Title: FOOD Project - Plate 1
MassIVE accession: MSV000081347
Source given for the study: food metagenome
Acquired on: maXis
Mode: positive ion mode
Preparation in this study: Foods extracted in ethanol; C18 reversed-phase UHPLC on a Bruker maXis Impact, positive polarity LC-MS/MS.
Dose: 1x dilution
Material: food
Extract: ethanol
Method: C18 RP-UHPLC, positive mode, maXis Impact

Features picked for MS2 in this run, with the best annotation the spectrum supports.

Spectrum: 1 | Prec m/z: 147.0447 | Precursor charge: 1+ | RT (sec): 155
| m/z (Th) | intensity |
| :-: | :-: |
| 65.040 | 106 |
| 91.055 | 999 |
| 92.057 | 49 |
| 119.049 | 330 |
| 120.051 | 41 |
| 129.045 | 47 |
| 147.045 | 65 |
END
The ion is C9H7O2+.

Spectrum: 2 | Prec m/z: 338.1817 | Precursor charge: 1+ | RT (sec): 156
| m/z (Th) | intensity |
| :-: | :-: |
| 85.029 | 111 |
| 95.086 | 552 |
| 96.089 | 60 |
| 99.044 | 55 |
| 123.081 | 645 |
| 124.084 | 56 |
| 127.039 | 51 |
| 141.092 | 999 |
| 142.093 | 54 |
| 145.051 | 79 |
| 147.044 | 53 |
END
C14H28NO8+; most likely C14H24O8 as [M+NH4]+. No structure assigned.

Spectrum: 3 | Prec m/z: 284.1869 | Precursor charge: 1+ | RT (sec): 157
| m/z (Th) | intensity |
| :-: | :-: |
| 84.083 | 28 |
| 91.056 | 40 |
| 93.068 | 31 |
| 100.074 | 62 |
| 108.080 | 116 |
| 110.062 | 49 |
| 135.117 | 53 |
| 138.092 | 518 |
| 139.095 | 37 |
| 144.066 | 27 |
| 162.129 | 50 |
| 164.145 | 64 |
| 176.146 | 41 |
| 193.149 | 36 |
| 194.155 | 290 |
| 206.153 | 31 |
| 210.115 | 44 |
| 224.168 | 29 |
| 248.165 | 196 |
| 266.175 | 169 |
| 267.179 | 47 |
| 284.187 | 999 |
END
The ion is C15H26NO4+.

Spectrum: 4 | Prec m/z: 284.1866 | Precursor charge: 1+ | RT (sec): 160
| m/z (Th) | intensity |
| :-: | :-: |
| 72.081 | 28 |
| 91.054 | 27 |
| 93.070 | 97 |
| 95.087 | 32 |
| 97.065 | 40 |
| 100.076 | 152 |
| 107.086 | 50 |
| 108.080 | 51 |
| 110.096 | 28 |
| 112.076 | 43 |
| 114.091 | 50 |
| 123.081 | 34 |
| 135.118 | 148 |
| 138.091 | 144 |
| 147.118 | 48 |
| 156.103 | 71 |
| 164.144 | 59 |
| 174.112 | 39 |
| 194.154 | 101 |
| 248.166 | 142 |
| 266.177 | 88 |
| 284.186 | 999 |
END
The ion is C15H26NO4+.

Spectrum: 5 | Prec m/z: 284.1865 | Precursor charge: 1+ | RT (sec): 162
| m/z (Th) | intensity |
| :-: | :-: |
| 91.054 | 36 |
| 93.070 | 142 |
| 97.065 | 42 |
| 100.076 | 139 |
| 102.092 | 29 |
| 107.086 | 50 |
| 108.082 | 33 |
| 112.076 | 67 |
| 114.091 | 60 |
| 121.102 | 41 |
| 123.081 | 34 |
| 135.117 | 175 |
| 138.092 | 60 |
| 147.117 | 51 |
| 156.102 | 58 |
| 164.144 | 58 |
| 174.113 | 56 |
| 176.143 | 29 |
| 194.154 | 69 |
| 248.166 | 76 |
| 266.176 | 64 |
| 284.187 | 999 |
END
The ion is C15H26NO4+.

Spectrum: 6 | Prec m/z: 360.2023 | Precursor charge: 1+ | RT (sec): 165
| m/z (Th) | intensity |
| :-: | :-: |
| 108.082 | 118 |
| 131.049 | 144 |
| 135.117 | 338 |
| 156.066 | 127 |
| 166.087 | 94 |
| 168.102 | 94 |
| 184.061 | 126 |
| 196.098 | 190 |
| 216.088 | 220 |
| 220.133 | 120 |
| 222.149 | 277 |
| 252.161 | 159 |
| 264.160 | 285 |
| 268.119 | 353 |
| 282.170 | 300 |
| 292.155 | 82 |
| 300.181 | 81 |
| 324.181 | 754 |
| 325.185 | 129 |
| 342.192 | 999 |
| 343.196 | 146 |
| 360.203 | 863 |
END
Ion formula probably C17H30NO7+.

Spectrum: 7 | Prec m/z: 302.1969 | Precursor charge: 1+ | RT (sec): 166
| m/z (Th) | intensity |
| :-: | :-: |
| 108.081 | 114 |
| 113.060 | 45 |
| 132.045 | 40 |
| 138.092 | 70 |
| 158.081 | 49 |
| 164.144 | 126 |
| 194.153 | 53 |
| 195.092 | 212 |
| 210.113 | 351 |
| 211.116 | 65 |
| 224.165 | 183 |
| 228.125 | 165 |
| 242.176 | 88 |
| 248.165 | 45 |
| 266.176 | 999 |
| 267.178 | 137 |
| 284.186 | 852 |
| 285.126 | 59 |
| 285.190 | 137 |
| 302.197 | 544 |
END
C15H28NO5+; most likely C15H27NO5 as [M+H]+. No structure assigned.

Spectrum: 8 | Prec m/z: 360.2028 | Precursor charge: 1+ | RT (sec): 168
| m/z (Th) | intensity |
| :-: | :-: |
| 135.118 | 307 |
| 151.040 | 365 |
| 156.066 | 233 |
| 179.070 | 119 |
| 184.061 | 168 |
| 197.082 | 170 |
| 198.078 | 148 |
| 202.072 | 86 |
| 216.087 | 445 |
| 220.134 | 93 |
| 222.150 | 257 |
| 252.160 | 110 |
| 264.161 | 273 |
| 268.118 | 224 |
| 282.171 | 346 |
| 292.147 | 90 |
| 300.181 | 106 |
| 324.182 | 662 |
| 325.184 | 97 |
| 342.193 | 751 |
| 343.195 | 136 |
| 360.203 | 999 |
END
Ion formula probably C17H30NO7+.

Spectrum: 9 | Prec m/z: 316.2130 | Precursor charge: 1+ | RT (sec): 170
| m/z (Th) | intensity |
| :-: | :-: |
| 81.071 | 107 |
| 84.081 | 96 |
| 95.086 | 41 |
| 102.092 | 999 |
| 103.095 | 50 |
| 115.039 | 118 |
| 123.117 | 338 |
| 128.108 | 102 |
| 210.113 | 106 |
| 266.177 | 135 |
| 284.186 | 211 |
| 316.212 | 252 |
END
C16H30NO5+; most likely C16H29NO5 as [M+H]+. No structure assigned.
Candidates for C16H29NO5 [M+H]+, with the chance of each: COC(=O)CCC(=O)OCCN1C(C)(C)CC(O)CC1(C)C, p=11%; CC1(C)CC(OC(=O)CCCC(=O)O)CC(C)(C)N1CCO (in silico), p=3%; COC(=O)CCC(=O)OC1CC(C)(C)N(CCO)C(C)(C)C1 (in silico), p=3%; not listed, p=83%

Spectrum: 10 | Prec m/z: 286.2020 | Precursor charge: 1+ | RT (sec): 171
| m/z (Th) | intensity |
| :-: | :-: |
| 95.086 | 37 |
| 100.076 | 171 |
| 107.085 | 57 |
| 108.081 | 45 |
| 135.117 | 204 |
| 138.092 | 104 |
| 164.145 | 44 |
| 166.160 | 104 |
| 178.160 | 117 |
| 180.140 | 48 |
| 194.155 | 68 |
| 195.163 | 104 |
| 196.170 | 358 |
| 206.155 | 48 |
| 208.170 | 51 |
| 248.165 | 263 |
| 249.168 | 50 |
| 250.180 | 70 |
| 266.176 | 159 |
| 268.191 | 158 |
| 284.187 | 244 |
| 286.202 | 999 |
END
The ion is C15H28NO4+.

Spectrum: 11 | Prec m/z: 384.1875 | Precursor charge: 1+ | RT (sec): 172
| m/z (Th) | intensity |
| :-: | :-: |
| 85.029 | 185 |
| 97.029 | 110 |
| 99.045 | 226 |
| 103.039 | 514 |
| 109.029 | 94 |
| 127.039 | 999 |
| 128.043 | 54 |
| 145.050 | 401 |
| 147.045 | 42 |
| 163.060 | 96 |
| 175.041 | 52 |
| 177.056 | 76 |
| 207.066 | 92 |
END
C15H30NO10+; most likely C15H26O10 as [M+NH4]+. No structure assigned. Class: Saccharolipids.
Candidates for C15H26O10 [M+NH4]+, with the chance of each: CC(C)OC1OC(COC(=O)CC(C)(O)CC(=O)O)C(O)C(O)C1O, p=22%; CC(C)OC1OC(CO)C(OC(=O)CC(C)(O)CC(=O)O)C(O)C1O, p=13%; not listed, p=65%

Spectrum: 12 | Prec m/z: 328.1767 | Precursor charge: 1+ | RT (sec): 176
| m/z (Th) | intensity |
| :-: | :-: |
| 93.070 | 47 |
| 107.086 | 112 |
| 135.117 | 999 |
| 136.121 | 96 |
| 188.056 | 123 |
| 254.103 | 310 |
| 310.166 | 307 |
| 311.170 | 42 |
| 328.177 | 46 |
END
C16H26NO6+; most likely C16H25NO6 as [M+H]+. No structure assigned.

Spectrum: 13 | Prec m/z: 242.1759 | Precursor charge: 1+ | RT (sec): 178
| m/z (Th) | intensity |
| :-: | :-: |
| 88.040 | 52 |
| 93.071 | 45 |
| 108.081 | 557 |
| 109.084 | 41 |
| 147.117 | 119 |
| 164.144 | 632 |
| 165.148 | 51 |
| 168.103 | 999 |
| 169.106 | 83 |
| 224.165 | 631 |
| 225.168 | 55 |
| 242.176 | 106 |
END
C13H24NO3+; most likely C13H23NO3 as [M+H]+. No structure assigned. Class: Carboxylic acids and derivatives.

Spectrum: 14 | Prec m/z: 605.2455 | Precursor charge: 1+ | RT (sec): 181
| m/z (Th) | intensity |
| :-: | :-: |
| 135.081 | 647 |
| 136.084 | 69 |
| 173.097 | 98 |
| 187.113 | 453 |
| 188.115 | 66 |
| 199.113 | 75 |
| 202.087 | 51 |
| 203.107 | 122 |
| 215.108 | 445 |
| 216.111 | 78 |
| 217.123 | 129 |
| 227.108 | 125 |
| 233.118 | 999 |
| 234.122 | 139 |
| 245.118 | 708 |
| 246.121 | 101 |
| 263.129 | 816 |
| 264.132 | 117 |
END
The ion is C27H41O15+. Class: Prenol lipids.

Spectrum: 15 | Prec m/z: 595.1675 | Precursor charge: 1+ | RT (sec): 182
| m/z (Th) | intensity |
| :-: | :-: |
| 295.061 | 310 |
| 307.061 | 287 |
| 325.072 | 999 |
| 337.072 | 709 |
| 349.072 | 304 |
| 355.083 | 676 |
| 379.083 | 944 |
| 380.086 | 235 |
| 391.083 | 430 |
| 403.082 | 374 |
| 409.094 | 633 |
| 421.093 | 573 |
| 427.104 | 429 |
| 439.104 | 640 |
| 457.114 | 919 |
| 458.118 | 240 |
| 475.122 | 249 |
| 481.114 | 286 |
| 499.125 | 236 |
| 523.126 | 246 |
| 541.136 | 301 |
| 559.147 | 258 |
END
[M+H]+, C27H30O15, O=c1cc(-c2ccc(O)cc2)oc2c(C3OC(CO)C(O)C(O)C3O)c(O)c(C3OC(CO)C(O)C(O)C3O)c(O)c12, Vicenin 2 [level 2] The spectrum does not separate it from 5,7-dihydroxy-3-(4-hydroxyphenyl)-6,8-bis[3,4,5-trihydroxy-6-(hydroxymethyl)oxan-2-yl]chromen-4-one (O=c1c(-c2ccc(O)cc2)coc2c(C3OC(CO)C(O)C(O)C3O)c(O)c(C3OC(CO)C(O)C(O)C3O)c(O)c12). Compound class: Phenylpropanoids and polyketides > Flavonoids.

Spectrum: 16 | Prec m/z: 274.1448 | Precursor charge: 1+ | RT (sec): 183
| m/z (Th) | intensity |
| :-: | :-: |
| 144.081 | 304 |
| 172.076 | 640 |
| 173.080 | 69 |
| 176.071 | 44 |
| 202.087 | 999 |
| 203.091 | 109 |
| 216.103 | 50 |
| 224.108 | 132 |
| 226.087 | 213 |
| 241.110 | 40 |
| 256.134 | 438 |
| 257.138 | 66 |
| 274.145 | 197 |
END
C16H20NO3+; most likely C16H19NO3 as [M+H]+. No structure assigned. Class: Quinolines and derivatives.
Candidates, with the chance of each: COc1c(CC2OC2(C)C)c(=O)n(C)c2ccccc12 as [M+H]+, p=14%; Edulinine, COc1c(CC(O)C(C)(C)O)c(=O)n(C)c2ccccc12 as [M+H-H2O]+, p=11%; Orijanone, COc1c(CC(=O)C(C)C)c(=O)n(C)c2ccccc12 as [M+H]+, p=11%; COc1c2c(nc3c(C)cccc13)OC(C(C)(C)O)C2 as [M+H]+ (in silico), p=6%; not listed, p=58%

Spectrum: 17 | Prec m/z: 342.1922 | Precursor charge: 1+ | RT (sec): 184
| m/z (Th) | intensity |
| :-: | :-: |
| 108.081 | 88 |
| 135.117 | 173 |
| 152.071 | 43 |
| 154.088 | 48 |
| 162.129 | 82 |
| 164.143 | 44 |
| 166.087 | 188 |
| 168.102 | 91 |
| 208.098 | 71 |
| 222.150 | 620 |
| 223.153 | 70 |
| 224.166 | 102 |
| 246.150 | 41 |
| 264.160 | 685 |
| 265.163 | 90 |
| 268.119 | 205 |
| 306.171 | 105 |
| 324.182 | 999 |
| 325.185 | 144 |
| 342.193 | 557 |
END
The ion is C17H28NO6+.

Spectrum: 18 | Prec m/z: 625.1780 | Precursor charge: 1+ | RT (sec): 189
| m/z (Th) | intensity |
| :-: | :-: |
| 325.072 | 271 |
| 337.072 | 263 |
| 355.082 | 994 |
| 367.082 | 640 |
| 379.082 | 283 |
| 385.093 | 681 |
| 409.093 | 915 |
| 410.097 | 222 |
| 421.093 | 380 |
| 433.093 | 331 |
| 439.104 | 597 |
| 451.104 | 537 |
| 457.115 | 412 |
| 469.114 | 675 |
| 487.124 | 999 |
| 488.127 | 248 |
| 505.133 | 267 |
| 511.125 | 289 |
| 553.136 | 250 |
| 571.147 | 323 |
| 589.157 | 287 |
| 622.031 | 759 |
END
The ion is C28H33O16+.

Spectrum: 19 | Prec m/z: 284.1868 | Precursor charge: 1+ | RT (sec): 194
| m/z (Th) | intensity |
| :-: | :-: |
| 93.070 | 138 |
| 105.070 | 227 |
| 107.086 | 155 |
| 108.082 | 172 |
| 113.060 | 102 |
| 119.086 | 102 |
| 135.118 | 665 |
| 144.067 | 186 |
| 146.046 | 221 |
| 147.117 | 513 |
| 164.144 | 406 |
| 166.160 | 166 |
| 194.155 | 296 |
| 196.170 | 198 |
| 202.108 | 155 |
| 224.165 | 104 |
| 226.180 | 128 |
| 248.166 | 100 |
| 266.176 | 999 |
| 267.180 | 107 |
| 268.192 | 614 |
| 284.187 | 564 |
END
The ion is C15H26NO4+.

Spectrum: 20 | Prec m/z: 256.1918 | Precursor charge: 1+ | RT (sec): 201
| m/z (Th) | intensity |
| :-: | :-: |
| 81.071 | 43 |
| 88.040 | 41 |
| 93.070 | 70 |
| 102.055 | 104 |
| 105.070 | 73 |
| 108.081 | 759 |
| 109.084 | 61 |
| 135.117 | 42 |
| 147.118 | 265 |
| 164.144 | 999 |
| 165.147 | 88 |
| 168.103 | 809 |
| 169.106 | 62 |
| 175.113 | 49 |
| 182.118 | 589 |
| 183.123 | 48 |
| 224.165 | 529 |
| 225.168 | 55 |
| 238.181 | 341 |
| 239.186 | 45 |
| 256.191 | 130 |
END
C14H26NO3+; most likely C14H25NO3 as [M+H]+. No structure assigned.

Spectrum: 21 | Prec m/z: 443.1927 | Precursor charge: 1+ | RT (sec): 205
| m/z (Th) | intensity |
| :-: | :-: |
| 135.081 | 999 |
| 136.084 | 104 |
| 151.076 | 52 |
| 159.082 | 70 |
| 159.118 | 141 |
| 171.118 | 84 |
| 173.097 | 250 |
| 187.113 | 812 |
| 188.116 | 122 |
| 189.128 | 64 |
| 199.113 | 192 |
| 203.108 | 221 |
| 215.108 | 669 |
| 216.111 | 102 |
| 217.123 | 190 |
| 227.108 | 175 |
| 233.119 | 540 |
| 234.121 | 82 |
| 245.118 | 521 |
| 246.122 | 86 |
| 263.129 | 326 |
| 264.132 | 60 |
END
C21H31O10+; most likely C21H30O10 as [M+H]+. No structure assigned. Class: Prenol lipids.
Candidates for C21H30O10 [M+H]+, with the chance of each: CC(C=CC1(O)C(C)=CC(=O)CC1(C)COC1OC(CO)C(O)C(O)C1O)=CC(=O)O, p=8%; CC(C=CC1(O)C(COC2OC(CO)C(O)C(O)C2O)=CC(=O)CC1(C)C)=CC(=O)O, p=5%; not listed, p=87%

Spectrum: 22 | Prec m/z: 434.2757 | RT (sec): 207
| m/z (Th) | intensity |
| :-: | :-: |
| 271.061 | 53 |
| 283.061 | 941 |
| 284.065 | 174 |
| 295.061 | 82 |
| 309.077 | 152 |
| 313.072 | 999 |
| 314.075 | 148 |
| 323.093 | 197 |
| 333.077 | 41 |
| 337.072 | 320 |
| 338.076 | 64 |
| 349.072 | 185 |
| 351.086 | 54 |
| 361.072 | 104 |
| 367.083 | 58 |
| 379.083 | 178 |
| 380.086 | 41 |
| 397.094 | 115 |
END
Not annotated.

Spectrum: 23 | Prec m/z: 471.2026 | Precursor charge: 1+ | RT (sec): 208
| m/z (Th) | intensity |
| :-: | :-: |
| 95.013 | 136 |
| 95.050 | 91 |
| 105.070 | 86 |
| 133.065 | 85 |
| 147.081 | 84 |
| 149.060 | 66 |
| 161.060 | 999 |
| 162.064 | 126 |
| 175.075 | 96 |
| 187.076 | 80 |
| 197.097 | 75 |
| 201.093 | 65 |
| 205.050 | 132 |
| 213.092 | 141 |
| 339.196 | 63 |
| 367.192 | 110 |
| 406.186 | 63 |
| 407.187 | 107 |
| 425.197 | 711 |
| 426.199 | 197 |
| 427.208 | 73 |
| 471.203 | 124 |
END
Level 3: C26H30O8 | [M+H]+ | Limonin or isomer | C1C(=O)C2(C)C(CCC3(C)C(c4ccoc4)OC(=O)C4OC432)C23COC(=O)CC2OC(C)(C)C13. (Lipids and lipid-like molecules > Prenol lipids)

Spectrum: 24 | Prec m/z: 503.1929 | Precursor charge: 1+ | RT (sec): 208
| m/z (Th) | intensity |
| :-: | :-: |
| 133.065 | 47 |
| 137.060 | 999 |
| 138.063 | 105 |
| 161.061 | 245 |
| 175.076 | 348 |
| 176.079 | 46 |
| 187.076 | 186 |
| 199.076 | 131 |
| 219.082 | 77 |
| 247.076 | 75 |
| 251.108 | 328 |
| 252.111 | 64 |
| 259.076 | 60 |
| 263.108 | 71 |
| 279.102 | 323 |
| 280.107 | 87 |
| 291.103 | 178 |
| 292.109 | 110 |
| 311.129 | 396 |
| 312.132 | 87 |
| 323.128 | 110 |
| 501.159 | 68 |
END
Putatively Dehydrodiconiferyl alcohol 4-O-beta-D-glucopyranoside (C26H32O11, [M+H-H2O]+): C1(c2ccc(OC3OC(CO)C(O)C(O)C3O)c(OC)c2)Oc2c(OC)cc(C=CCO)cc2C1CO No standard was run, so an isomer is possible. (Phenylpropanoids and polyketides / 2-arylbenzofuran flavonoids)

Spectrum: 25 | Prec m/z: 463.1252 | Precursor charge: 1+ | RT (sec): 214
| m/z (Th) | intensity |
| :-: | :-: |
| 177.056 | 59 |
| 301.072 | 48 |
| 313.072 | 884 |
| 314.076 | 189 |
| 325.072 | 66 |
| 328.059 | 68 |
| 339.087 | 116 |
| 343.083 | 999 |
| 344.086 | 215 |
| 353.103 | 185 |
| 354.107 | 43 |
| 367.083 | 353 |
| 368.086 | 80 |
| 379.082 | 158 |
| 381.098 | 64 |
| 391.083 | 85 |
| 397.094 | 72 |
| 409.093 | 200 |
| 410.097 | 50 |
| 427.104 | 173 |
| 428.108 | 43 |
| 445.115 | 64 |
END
The ion is C22H23O11+. Class: Flavonoids.
